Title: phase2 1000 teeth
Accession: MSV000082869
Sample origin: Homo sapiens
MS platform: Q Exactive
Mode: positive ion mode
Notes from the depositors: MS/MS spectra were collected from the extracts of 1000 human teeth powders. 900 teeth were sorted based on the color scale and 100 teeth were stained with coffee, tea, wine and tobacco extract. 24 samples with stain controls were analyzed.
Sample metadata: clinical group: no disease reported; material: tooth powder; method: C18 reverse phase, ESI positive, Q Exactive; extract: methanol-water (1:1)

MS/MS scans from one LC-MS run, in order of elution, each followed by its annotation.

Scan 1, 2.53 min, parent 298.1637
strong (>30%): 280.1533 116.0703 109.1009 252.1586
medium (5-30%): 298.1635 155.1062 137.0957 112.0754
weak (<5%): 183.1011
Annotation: C15H24NO5+; most likely C15H23NO5 as [M+H]+. No structure assigned. Class: Carboxylic acids and derivatives. Confidence 0.99.
Ranked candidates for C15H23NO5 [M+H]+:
CC1(C(=O)N2CCCC2C(=O)O)CCC(C(=O)O)C1(C)C, p=0.15
CC1(C(=O)O)CCC(C(=O)N2CCCC2C(=O)O)C1(C)C (in silico), p=0.13
not listed, p=0.72
Peak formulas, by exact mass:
109.1009 C8H13+
112.0754 C6H10NO+
116.0703 C5H10NO2+
137.0957 C9H13O+
155.1062 C9H15O2+
252.1586 C14H22NO3+ (loss of CH2O2)
280.1533 C15H22NO4+ (loss of H2O)
298.1635 C15H24NO5+ (precursor)

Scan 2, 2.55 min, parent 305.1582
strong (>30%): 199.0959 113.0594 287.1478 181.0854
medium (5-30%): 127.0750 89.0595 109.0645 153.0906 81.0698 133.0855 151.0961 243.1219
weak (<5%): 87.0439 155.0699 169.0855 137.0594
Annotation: C14H25O7+; most likely C14H24O7 as [M+H]+. No structure assigned. Confidence 0.73.
Peak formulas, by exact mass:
81.0698 C6H9+
87.0439 C4H7O2+
89.0595 C4H9O2+
109.0645 C7H9O+
113.0594 C6H9O2+
127.0750 C7H11O2+
133.0855 C6H13O3+
151.0961 C6H15O4+
153.0906 C9H13O2+
155.0699 C8H11O3+
199.0959 C10H15O4+
243.1219 C12H19O5+ (loss of C2H6O2)
287.1478 C14H23O6+ (loss of H2O)

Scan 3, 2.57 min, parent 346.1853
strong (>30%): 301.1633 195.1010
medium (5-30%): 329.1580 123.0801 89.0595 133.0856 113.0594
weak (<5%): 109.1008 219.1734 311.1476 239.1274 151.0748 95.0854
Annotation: Ion formula probably C16H28NO7+. Confidence 0.58.
Peak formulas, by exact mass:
89.0595 C4H9O2+
109.1008 C8H13+
113.0594 C6H9O2+
123.0801 C8H11O+
133.0856 C6H13O3+
195.1010 C11H15O3+
301.1633 C15H25O6+ (loss of CH3NO)
329.1580 C16H25O7+ (loss of NH3)

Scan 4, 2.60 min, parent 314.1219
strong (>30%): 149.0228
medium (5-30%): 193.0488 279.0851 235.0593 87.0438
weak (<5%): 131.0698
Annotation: Composition C14H20NO7+; not identified further. Class: Benzene and substituted derivatives. Confidence 1.00.
Peak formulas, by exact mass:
87.0438 C4H7O2+
149.0228 C8H5O3+
193.0488 C10H9O4+
235.0593 C12H11O5+ (loss of C2H9NO2)
279.0851 C14H15O6+ (loss of H2O + NH3)

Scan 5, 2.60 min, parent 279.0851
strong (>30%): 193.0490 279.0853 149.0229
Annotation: Ion formula probably C14H15O6+. Confidence 0.51.
Ranked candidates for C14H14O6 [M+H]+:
4-[2-(2-methylprop-2-enoyloxy)ethoxycarbonyl]benzoic acid, C=C(C)C(=O)OCCOC(=O)c1ccc(C(=O)O)cc1, p=0.20
2-(7-methoxy-2-oxochromen-4-yl)oxyethyl acetate, COc1ccc2c(OCCOC(C)=O)cc(=O)oc2c1, p=0.04
not listed, p=0.76
Peak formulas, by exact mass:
149.0229 C8H5O3+
193.0490 C10H9O4+ (loss of C4H6O2)
279.0853 C14H15O6+ (precursor)

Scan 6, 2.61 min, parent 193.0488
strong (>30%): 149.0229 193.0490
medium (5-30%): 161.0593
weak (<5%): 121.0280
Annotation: Composition C10H9O4+; not identified further. Confidence 0.98. Possibly an in-source product of 4.
Peak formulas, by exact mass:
149.0229 C8H5O3+ (loss of C2H4O)
193.0490 C10H9O4+ (precursor)

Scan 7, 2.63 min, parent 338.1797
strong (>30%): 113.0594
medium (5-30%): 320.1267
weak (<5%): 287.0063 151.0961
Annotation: C14H28NO8+; most likely C14H24O8 as [M+NH4]+. No structure assigned. Confidence 0.94.
Peak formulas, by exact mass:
113.0594 C6H9O2+

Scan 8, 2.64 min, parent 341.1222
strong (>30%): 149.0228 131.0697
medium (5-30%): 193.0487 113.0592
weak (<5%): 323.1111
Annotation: C16H21O8+; most likely C16H20O8 as [M+H]+. No structure assigned. Confidence 0.78.
Ranked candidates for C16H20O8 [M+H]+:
O=C(O)CCCOCCOCCOC(=O)c1ccc2c(c1)OCO2 (in silico), p=0.14
not listed, p=0.86
Peak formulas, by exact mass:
113.0592 C6H9O2+
131.0697 C6H11O3+
149.0228 C8H5O3+
193.0487 C10H9O4+

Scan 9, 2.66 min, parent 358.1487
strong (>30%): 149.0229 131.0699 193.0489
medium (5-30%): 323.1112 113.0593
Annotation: C16H24NO8+; most likely C16H20O8 as [M+NH4]+. No structure assigned. Class: Benzene and substituted derivatives. Confidence 0.96.
Ranked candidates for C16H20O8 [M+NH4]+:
CC(=O)OCCOCCOC(=O)c1ccccc1C(=O)OCCO (in silico), p=0.13
not listed, p=0.87
Peak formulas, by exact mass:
113.0593 C6H9O2+
131.0699 C6H11O3+
149.0229 C8H5O3+
193.0489 C10H9O4+
323.1112 C16H19O7+ (loss of H2O + NH3)

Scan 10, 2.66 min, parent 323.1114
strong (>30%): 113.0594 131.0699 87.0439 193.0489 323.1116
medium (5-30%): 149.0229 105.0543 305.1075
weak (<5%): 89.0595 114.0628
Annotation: Ion formula probably C16H19O7+. Class: Benzene and substituted derivatives. Confidence 0.78.
Peak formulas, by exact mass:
87.0439 C4H7O2+
89.0595 C4H9O2+
105.0543 C4H9O3+
113.0594 C6H9O2+
131.0699 C6H11O3+
149.0229 C8H5O3+
193.0489 C10H9O4+
323.1116 C16H19O7+ (precursor)

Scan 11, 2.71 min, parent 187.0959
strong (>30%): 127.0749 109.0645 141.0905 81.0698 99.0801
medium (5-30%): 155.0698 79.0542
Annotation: Composition C9H15O4+; not identified further. Confidence 1.00.
Peak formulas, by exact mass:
79.0542 C6H7+
81.0698 C6H9+
99.0801 C6H11O+ (loss of C3H4O3)
109.0645 C7H9O+ (loss of C2H6O3)
127.0749 C7H11O2+ (loss of C2H4O2)
141.0905 C8H13O2+ (loss of CH2O2)
155.0698 C8H11O3+ (loss of CH4O)

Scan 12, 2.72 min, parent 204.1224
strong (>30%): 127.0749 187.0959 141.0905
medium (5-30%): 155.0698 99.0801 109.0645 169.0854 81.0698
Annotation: Composition C9H18NO4+; not identified further. Confidence 1.00.
Peak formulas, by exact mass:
81.0698 C6H9+
99.0801 C6H11O+
109.0645 C7H9O+ (loss of C2H9NO3)
127.0749 C7H11O2+ (loss of C2H7NO2)
141.0905 C8H13O2+ (loss of CH5NO2)
155.0698 C8H11O3+ (loss of CH7NO)
169.0854 C9H13O3+ (loss of H2O + NH3)
187.0959 C9H15O4+ (loss of NH3)

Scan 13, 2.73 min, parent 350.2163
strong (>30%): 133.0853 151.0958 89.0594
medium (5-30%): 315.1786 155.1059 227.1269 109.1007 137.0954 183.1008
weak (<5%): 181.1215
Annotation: C16H32NO7+; most likely C16H28O7 as [M+NH4]+. No structure assigned. Confidence 0.99.
Peak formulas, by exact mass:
89.0594 C4H9O2+
109.1007 C8H13+
133.0853 C6H13O3+
137.0954 C9H13O+
151.0958 C6H15O4+
155.1059 C9H15O2+
183.1008 C10H15O3+
315.1786 C16H27O6+ (loss of H2O + NH3)

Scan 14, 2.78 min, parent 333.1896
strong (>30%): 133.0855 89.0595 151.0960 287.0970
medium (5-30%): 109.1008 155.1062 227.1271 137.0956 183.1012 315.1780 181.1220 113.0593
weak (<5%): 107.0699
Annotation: C16H29O7+; most likely C16H28O7 as [M+H]+. No structure assigned. Confidence 0.75.
Peak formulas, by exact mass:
89.0595 C4H9O2+
107.0699 C4H11O3+
109.1008 C8H13+
113.0593 C6H9O2+
133.0855 C6H13O3+
137.0956 C9H13O+
151.0960 C6H15O4+
155.1062 C9H15O2+
181.1220 C11H17O2+
183.1012 C10H15O3+
227.1271 C12H19O4+
315.1780 C16H27O6+ (loss of H2O)

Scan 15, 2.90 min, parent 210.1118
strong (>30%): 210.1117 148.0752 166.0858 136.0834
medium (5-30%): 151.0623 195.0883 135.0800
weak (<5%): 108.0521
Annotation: C11H16NO3+; most likely C11H15NO3 as [M+H]+. No structure assigned. Class: Benzene and substituted derivatives. Confidence 0.95.
Ranked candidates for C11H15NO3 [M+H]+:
2-hydroxyethyl 4-(dimethylamino)benzoate, CN(C)c1ccc(C(=O)OCCO)cc1 (in silico), p=0.20
not listed, p=0.80
Peak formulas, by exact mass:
135.0800 C9H11O+ (loss of C2H5NO2)
148.0752 C9H10NO+ (loss of C2H6O2)
151.0623 C8H9NO2+•
166.0858 C9H12NO2+ (loss of C2H4O)
195.0883 C10H13NO3+•
210.1117 C11H16NO3+ (precursor)

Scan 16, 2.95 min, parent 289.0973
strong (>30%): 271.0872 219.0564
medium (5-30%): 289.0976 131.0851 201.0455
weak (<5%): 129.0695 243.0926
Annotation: C16H18O3P+; most likely C16H17O3P as [M+H]+. No structure assigned. Confidence 0.91.
Ranked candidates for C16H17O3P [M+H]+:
3-diphenylphosphoryl-2-methylpropanoic acid, CC(CP(=O)(c1ccccc1)c1ccccc1)C(=O)O, p=0.17
2-diphenylphosphorylbutanoic acid, CCC(C(=O)O)P(=O)(c1ccccc1)c1ccccc1, p=0.12
2-diphenylphosphoryl-1-[(2S)-oxiran-2-yl]ethanol, O=P(CC(O)C1CO1)(c1ccccc1)c1ccccc1, p=0.08
4-diphenylphosphorylbut-3-ene-1,2-diol, O=P(C=CC(O)CO)(c1ccccc1)c1ccccc1, p=0.07
not listed, p=0.56
Peak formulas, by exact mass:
129.0695 C10H9+
131.0851 C10H11+
289.0976 C16H18O3P+ (precursor)

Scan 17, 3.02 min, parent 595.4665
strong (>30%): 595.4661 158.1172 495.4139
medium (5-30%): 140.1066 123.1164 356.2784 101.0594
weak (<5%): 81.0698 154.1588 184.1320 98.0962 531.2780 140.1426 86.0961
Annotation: C34H63N2O6+; most likely C34H62N2O6 as [M+H]+. No structure assigned. Class: Fatty Acyls. Confidence 0.92.
Ranked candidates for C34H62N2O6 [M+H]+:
CN1C(C)(C)CC(OC(=O)CCCCCCCCC(=O)OC2CC(C)(C)N(CCCCC(=O)O)C(C)(C)C2)CC1(C)C (in silico), p=0.11
not listed, p=0.89
Peak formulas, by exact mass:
81.0698 C6H9+
101.0594 C5H9O2+
123.1164 C9H15+
140.1066 C8H14NO+
154.1588 C10H20N+
158.1172 C8H16NO2+
184.1320 C10H18NO2+
356.2784 C20H38NO4+
495.4139 C29H55N2O4+
595.4661 C34H63N2O6+ (precursor)

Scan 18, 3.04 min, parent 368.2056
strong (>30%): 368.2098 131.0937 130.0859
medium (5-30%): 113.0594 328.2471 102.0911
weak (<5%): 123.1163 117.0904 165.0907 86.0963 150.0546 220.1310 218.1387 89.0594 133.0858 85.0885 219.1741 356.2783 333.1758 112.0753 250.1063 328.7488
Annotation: No confident match or formula.

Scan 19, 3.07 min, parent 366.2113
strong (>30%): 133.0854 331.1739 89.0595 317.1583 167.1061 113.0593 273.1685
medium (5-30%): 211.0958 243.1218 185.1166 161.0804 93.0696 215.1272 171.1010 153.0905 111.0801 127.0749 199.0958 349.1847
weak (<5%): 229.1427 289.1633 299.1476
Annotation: C16H32NO8+; most likely C16H28O8 as [M+NH4]+. No structure assigned. Confidence 0.97.
Peak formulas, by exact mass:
89.0595 C4H9O2+
93.0696 C7H9+
111.0801 C7H11O+
113.0593 C6H9O2+
127.0749 C7H11O2+
133.0854 C6H13O3+
153.0905 C9H13O2+
161.0804 C7H13O4+
167.1061 C10H15O2+
171.1010 C9H15O3+
185.1166 C10H17O3+
199.0958 C10H15O4+
215.1272 C11H19O4+
229.1427 C12H21O4+
273.1685 C14H25O5+ (loss of C2H7NO3)
289.1633 C14H25O6+ (loss of C2H7NO2)
299.1476 C15H23O6+ (loss of CH9NO2)
317.1583 C15H25O7+ (loss of CH7NO)
331.1739 C16H27O7+ (loss of H2O + NH3)
349.1847 C16H29O8+ (loss of NH3)

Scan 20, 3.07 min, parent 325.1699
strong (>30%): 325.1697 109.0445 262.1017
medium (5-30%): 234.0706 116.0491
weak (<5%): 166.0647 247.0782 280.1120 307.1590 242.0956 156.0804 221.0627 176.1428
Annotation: C20H21FN2O, seen as [M+H]+. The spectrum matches Citalopram, c1cc(F)ccc1C1(CCCN(C)C)OCc2cc(C#N)ccc21 (MSI level 2).
Peak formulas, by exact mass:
109.0445 C7H6F+ fluorobenzyl
116.0491 C8H6N+
156.0804 C11H10N+
166.0647 C12H8N+
262.1017 C18H13FN+ (loss of C2H9NO)
280.1120 C18H15FNO+ (loss of C2H7N)
307.1590 C20H20FN2+ (loss of H2O)
325.1697 C20H22FN2O+ (precursor)

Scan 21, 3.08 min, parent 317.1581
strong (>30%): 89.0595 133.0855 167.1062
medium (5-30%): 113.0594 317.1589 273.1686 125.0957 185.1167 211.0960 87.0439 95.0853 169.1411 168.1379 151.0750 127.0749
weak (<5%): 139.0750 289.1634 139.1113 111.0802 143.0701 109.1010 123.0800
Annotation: Ion formula probably C15H25O7+. Confidence 0.79. Possibly an in-source product of 19.
Peak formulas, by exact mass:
87.0439 C4H7O2+
89.0595 C4H9O2+
95.0853 C7H11+
113.0594 C6H9O2+
125.0957 C8H13O+
127.0749 C7H11O2+
133.0855 C6H13O3+
139.0750 C8H11O2+
151.0750 C9H11O2+
167.1062 C10H15O2+
185.1167 C10H17O3+
211.0960 C11H15O4+
273.1686 C14H25O5+ (loss of CO2)
289.1634 C14H25O6+ (loss of CO)
317.1589 C15H25O7+ (precursor)

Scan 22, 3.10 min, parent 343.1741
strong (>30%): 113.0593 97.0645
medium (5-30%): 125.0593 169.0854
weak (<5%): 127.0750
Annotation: The ion is best explained as C17H27O7+.
Peak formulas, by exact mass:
97.0645 C6H9O+
113.0593 C6H9O2+
125.0593 C7H9O2+
127.0750 C7H11O2+
169.0854 C9H13O3+

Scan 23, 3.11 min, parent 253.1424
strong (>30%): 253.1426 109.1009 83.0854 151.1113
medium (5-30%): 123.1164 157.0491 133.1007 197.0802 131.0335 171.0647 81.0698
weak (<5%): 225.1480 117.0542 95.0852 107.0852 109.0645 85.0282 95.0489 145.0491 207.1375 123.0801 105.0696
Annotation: Composition C14H21O4+; not identified further. Confidence 0.99.
Peak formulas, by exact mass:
81.0698 C6H9+
83.0854 C6H11+
85.0282 C4H5O2+
95.0489 C6H7O+
95.0852 C7H11+
107.0852 C8H11+
109.0645 C7H9O+
109.1009 C8H13+
117.0542 C5H9O3+
123.1164 C9H15+
131.0335 C5H7O4+
133.1007 C10H13+
145.0491 C6H9O4+
151.1113 C10H15O+
157.0491 C7H9O4+ (loss of C7H12)
171.0647 C8H11O4+ (loss of C6H10)
197.0802 C10H13O4+ (loss of C4H8)
207.1375 C13H19O2+ (loss of CH2O2)
225.1480 C13H21O3+ (loss of CO)
253.1426 C14H21O4+ (precursor)

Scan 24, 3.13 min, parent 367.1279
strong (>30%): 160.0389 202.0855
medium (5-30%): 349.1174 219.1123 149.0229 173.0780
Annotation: C20H19N2O5+; most likely C20H18N2O5 as [M+H]+. No structure assigned. Confidence 0.75.
Ranked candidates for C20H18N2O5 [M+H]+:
CC(C)C(C(=O)Nc1ccc2c(c1)OCO2)N1C(=O)c2ccccc2C1=O, p=0.42
Cc1ccc2[nH]c(C(=O)O)c(CCNC(=O)c3ccccc3C(=O)O)c2c1, p=0.04
not listed, p=0.54
Peak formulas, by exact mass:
149.0229 C8H5O3+
160.0389 C9H6NO2+
202.0855 C12H12NO2+
219.1123 C12H15N2O2+
349.1174 C20H17N2O4+ (loss of H2O)

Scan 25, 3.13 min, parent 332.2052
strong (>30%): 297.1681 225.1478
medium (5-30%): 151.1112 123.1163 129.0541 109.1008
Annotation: Composition C16H30NO6+; not identified further. Confidence 1.00.
Peak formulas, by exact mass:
109.1008 C8H13+
123.1163 C9H15+
129.0541 C6H9O3+
151.1112 C10H15O+
225.1478 C13H21O3+
297.1681 C16H25O5+ (loss of H2O + NH3)
